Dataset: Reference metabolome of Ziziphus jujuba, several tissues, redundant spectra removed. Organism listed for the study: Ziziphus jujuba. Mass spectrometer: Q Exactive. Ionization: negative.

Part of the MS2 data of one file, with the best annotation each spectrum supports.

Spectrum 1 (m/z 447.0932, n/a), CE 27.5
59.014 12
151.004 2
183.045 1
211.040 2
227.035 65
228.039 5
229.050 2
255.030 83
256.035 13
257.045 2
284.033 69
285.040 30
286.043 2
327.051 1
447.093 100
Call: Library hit: Kaempferol-3-O-glucoside; C21H20O11; [M-H]-; O=c1c(OC2OC(CO)C(O)C(O)C2O)c(-c2ccc(O)cc2)oc2cc(O)cc(O)c12. No standard was run, so an isomer is possible.
Assigned peaks: 447.093 = precursor | 284.033 = C15H8O6-• | 229.050 = C13H9O4- | 227.035 = C13H7O4-

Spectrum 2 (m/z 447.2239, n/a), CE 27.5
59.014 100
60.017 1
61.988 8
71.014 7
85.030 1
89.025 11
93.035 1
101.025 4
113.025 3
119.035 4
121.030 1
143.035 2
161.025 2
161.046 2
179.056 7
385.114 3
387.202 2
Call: Ion formula C21H35O10-; adduct and structure open. (p = 1.00).
Assigned peaks: 179.056 = C6H11O6- | 119.035 = C4H7O4- | 89.025 = C3H5O3- | 71.014 = C3H3O2- | 59.014 = C2H3O2-

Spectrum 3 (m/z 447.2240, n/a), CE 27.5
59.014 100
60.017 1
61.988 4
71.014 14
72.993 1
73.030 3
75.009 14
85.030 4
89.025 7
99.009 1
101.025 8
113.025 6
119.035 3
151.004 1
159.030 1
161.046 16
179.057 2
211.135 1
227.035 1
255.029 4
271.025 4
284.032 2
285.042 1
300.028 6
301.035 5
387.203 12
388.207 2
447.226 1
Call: Ion formula C21H35O10-; adduct and structure open. (p = 1.00).
Assigned peaks: 447.226 = precursor | 387.203 = C19H31O8- | 161.046 = C6H9O5- | 113.025 = C5H5O3- | 101.025 = C4H5O3- | 89.025 = C3H5O3- | 85.030 = C4H5O2- | 75.009 = C2H3O3- | 71.014 = C3H3O2- | 59.014 = C2H3O2-

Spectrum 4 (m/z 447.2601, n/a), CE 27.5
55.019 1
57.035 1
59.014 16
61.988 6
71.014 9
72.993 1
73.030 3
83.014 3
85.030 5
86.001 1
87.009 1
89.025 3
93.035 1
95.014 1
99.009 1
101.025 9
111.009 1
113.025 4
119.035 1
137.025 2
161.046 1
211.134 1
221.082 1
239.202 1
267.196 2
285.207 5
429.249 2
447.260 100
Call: Ion formula C22H39O9-; adduct and structure open. (p = 0.99).
Assigned peaks: 447.260 = precursor | 429.249 = C22H37O8- | 285.207 = C16H29O4- | 267.196 = C16H27O3- | 221.082 = C12H13O4- | 161.046 = C6H9O5- | 137.025 = C7H5O3- | 119.035 = C4H7O4- | 113.025 = C5H5O3- | 111.009 = C5H3O3- | 101.025 = C4H5O3- | 99.009 = C4H3O3- | 95.014 = C5H3O2- | 93.035 = C6H5O- | 89.025 = C3H5O3- | 87.009 = C3H3O3- | 85.030 = C4H5O2- | 83.014 = C4H3O2- | 73.030 = C3H5O2- | 72.993 = C2HO3- | 71.014 = C3H3O2- | 59.014 = C2H3O2- | 57.035 = C3H5O- | 55.019 = C3H3O-

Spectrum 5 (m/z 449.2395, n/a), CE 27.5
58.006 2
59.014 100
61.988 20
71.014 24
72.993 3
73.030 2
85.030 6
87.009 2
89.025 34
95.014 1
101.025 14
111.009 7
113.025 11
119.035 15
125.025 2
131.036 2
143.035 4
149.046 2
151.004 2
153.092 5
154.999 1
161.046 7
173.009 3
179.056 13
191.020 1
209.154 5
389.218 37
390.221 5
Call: Ion formula C21H37O10-; adduct and structure open. (p = 1.00).
Assigned peaks: 389.218 = C19H33O8- | 209.154 = C13H21O2- | 179.056 = C6H11O6- | 161.046 = C6H9O5- | 153.092 = C9H13O2- | 143.035 = C6H7O4- | 119.035 = C4H7O4- | 113.025 = C5H5O3- | 111.009 = C5H3O3- | 101.025 = C4H5O3- | 89.025 = C3H5O3- | 85.030 = C4H5O2- | 71.014 = C3H3O2- | 59.014 = C2H3O2-

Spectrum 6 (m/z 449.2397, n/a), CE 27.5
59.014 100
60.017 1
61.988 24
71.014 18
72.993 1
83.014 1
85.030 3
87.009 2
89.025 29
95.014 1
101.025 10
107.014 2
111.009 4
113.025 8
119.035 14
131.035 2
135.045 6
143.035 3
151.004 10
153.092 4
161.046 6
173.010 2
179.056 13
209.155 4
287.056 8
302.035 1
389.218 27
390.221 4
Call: Ion formula C21H37O10-; adduct and structure open. (p = 1.00).
Assigned peaks: 389.218 = C19H33O8- | 179.056 = C6H11O6- | 161.046 = C6H9O5- | 135.045 = C8H7O2- | 119.035 = C4H7O4- | 113.025 = C5H5O3- | 111.009 = C5H3O3- | 101.025 = C4H5O3- | 89.025 = C3H5O3- | 71.014 = C3H3O2- | 59.014 = C2H3O2-

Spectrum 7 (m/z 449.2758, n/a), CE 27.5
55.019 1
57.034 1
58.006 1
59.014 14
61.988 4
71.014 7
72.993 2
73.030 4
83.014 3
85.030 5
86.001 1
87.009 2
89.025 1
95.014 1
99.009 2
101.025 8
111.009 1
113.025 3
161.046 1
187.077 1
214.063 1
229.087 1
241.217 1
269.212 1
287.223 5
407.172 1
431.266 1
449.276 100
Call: Ion formula C22H41O9-; adduct and structure open. (p = 1.00).
Assigned peaks: 449.276 = precursor | 431.266 = C22H39O8- | 287.223 = C16H31O4- | 269.212 = C16H29O3- | 241.217 = C15H29O2- | 229.087 = C14H13O3- | 187.077 = C12H11O2- | 161.046 = C6H9O5- | 113.025 = C5H5O3- | 111.009 = C5H3O3- | 101.025 = C4H5O3- | 99.009 = C4H3O3- | 95.014 = C5H3O2- | 89.025 = C3H5O3- | 87.009 = C3H3O3- | 85.030 = C4H5O2- | 83.014 = C4H3O2- | 73.030 = C3H5O2- | 72.993 = C2HO3- | 71.014 = C3H3O2- | 59.014 = C2H3O2- | 57.034 = C3H5O- | 55.019 = C3H3O-

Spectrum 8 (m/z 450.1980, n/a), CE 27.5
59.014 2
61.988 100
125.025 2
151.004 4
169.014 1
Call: The ion is best explained as C19H32NO11-.

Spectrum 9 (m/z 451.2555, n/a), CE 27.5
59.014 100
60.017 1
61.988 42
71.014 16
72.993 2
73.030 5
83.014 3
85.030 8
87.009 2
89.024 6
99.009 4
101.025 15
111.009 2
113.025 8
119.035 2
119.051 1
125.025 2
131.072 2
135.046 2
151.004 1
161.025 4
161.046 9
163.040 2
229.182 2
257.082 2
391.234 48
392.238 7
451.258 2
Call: Ion formula C21H39O10-; adduct and structure open. (p = 0.99).
Assigned peaks: 451.258 = precursor | 391.234 = C19H35O8- | 161.046 = C6H9O5- | 113.025 = C5H5O3- | 101.025 = C4H5O3- | 89.024 = C3H5O3- | 85.030 = C4H5O2- | 73.030 = C3H5O2- | 71.014 = C3H3O2- | 59.014 = C2H3O2-

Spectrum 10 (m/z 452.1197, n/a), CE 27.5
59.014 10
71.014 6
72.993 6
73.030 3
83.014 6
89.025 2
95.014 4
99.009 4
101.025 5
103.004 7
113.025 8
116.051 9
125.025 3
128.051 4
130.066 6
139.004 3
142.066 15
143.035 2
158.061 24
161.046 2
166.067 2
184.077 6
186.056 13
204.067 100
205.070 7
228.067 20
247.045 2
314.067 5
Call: Likely formula C20H23NO11 ([M-H]-, ion C20H22NO11-). (p = 0.99).
Assigned peaks: 314.067 = C16H12NO6- | 228.067 = C13H10NO3- | 204.067 = C11H10NO3- | 186.056 = C11H8NO2- | 184.077 = C12H10NO- | 158.061 = C10H8NO- | 142.066 = C10H8N- | 130.066 = C9H8N- | 116.051 = C8H6N- | 113.025 = C5H5O3- | 103.004 = C3H3O4- | 101.025 = C4H5O3- | 95.014 = C5H3O2- | 83.014 = C4H3O2- | 72.993 = C2HO3- | 71.014 = C3H3O2- | 59.014 = C2H3O2-

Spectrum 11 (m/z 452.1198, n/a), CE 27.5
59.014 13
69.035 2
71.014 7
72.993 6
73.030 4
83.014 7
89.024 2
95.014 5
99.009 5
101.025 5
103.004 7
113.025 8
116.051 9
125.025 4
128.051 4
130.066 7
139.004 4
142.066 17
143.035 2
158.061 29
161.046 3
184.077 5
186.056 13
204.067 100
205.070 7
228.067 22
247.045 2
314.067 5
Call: Likely formula C20H23NO11 ([M-H]-, ion C20H22NO11-). (p = 0.99).
Assigned peaks: 314.067 = C16H12NO6- | 228.067 = C13H10NO3- | 204.067 = C11H10NO3- | 186.056 = C11H8NO2- | 184.077 = C12H10NO- | 158.061 = C10H8NO- | 142.066 = C10H8N- | 130.066 = C9H8N- | 116.051 = C8H6N- | 113.025 = C5H5O3- | 103.004 = C3H3O4- | 101.025 = C4H5O3- | 99.009 = C4H3O3- | 95.014 = C5H3O2- | 83.014 = C4H3O2- | 72.993 = C2HO3- | 71.014 = C3H3O2- | 59.014 = C2H3O2-

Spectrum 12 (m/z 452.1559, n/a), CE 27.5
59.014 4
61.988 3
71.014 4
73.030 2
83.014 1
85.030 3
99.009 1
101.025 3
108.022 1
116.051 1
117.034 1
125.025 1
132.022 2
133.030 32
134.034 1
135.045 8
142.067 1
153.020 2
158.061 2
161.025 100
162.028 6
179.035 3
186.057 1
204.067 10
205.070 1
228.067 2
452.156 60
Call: Formula only (level 4): C21H27NO10, [M-H]-.
Assigned peaks: 452.156 = precursor | 204.067 = C11H10NO3- | 161.025 = C9H5O3- | 135.045 = C8H7O2- | 133.030 = C8H5O2- | 71.014 = C3H3O2- | 59.014 = C2H3O2-

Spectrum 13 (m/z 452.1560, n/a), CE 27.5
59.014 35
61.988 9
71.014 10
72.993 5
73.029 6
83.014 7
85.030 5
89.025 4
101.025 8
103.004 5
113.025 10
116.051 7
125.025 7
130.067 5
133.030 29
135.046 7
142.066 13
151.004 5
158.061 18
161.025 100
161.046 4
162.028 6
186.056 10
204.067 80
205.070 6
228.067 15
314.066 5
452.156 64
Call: Ion C21H26NO10-; neutral C21H27NO10, RDBE 9; structure open.
Assigned peaks: 452.156 = precursor | 228.067 = C13H10NO3- | 204.067 = C11H10NO3- | 186.056 = C11H8NO2- | 161.046 = C6H9O5- | 161.025 = C9H5O3- | 158.061 = C10H8NO- | 142.066 = C10H8N- | 135.046 = C8H7O2- | 133.030 = C8H5O2- | 130.067 = C9H8N- | 125.025 = C6H5O3- | 116.051 = C8H6N- | 113.025 = C5H5O3- | 103.004 = C3H3O4- | 101.025 = C4H5O3- | 89.025 = C3H5O3- | 85.030 = C4H5O2- | 83.014 = C4H3O2- | 73.029 = C3H5O2- | 72.993 = C2HO3- | 71.014 = C3H3O2- | 59.014 = C2H3O2-

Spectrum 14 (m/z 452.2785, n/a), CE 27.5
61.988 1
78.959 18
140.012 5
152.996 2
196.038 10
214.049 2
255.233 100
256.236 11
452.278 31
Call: [M-H]- of LPE 16:0, C21H44NO7P (rule-based lipid annotation).
Assigned peaks: 452.278 = precursor | 255.233 = C16H31O2- | 196.038 = C5H11NO5P- | 140.012 = C2H7NO4P- | 78.959 = O3P-

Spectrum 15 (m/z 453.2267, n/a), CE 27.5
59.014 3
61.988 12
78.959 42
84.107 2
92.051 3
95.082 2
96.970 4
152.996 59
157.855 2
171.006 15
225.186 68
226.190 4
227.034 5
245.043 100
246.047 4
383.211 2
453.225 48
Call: [M-H]- of LPG 14:1, C20H39O9P (rule-based lipid annotation).
Assigned peaks: 453.225 = precursor | 245.043 = C6H14O8P- | 227.034 = C6H12O7P- | 225.186 = C14H25O2- | 171.006 = C3H8O6P- | 152.996 = C3H6O5P- | 78.959 = O3P-

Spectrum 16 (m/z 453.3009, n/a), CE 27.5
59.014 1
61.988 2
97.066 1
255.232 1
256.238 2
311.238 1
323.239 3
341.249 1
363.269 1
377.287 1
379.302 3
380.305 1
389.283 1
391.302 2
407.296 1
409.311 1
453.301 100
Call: Ion formula C29H41O4-; adduct and structure open. (p = 1.00).
Assigned peaks: 453.301 = precursor | 409.311 = C28H41O2- | 407.296 = C28H39O2- | 391.302 = C28H39O- | 379.302 = C27H39O- | 377.287 = C27H37O- | 341.249 = C23H33O2- | 323.239 = C23H31O- | 311.238 = C22H31O- | 97.066 = C6H9O- | 59.014 = C2H3O2-

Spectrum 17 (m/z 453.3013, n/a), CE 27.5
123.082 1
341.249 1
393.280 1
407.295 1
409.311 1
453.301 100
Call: Ion formula C29H41O4-; adduct and structure open. (p = 1.00).
Assigned peaks: 453.301 = precursor | 409.311 = C28H41O2- | 407.295 = C28H39O2- | 393.280 = C27H37O2- | 341.249 = C23H33O2- | 123.082 = C8H11O-

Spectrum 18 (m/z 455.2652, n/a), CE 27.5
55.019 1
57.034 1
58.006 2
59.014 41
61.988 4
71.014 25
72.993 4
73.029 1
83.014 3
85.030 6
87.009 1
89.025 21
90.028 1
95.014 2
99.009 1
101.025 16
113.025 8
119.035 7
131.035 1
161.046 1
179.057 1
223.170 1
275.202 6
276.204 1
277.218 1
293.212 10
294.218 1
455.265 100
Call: Likely formula C24H40O8 ([M-H]-, ion C24H39O8-). (p = 0.99).
Assigned peaks: 455.265 = precursor | 293.212 = C18H29O3- | 275.202 = C18H27O2- | 119.035 = C4H7O4- | 113.025 = C5H5O3- | 101.025 = C4H5O3- | 95.014 = C5H3O2- | 89.025 = C3H5O3- | 85.030 = C4H5O2- | 83.014 = C4H3O2- | 72.993 = C2HO3- | 71.014 = C3H3O2- | 59.014 = C2H3O2-

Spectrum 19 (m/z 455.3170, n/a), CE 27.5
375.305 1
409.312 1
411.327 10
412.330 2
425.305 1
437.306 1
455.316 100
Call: Ion formula C29H43O4-; adduct and structure open. (p = 0.93).
Assigned peaks: 455.316 = precursor | 437.306 = C29H41O3- | 411.327 = C28H43O2- | 409.312 = C28H41O2- | 375.305 = C28H39-

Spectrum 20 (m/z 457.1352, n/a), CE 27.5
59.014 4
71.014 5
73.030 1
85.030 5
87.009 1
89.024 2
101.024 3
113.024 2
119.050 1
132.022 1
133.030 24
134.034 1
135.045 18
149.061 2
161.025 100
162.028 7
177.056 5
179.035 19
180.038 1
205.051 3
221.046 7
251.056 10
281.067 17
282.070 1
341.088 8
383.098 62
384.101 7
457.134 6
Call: Ion formula C20H25O12-; adduct and structure open. (p = 1.00).
Assigned peaks: 457.134 = precursor | 383.098 = C17H19O10- | 341.088 = C15H17O9- | 281.067 = C13H13O7- | 251.056 = C12H11O6- | 221.046 = C11H9O5- | 179.035 = C9H7O4- | 177.056 = C10H9O3- | 161.025 = C9H5O3- | 135.045 = C8H7O2- | 133.030 = C8H5O2- | 85.030 = C4H5O2- | 71.014 = C3H3O2- | 59.014 = C2H3O2-

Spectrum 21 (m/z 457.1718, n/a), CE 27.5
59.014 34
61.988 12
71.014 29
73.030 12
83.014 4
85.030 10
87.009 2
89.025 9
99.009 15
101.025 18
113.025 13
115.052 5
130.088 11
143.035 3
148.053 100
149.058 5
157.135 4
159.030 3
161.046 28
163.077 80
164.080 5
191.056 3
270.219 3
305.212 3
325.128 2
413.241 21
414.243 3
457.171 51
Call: Ion formula C21H29O11-; adduct and structure open. (p = 1.00).
Assigned peaks: 457.171 = precursor | 163.077 = C10H11O2- | 161.046 = C6H9O5- | 148.053 = C9H8O2-• | 113.025 = C5H5O3- | 101.025 = C4H5O3- | 99.009 = C4H3O3- | 89.025 = C3H5O3- | 85.030 = C4H5O2- | 73.030 = C3H5O2- | 71.014 = C3H3O2- | 59.014 = C2H3O2-

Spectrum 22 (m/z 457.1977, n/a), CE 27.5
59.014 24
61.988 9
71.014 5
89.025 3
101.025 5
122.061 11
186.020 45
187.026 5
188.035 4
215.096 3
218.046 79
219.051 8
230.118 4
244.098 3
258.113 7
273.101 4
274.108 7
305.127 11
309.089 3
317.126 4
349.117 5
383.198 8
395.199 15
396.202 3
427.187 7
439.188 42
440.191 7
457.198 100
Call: Ion formula C24H29N2O7-; adduct and structure open. (p = 0.97).
Assigned peaks: 457.198 = precursor | 439.188 = C24H27N2O6- | 427.187 = C23H27N2O6- | 395.199 = C23H27N2O4- | 383.198 = C22H27N2O4- | 305.127 = C16H19NO5-• | 274.108 = C15H16NO4- | 258.113 = C15H16NO3- | 230.118 = C14H16NO2- | 218.046 = C11H8NO4- | 188.035 = C10H6NO3- | 122.061 = C7H8NO- | 101.025 = C4H5O3- | 71.014 = C3H3O2- | 59.014 = C2H3O2-
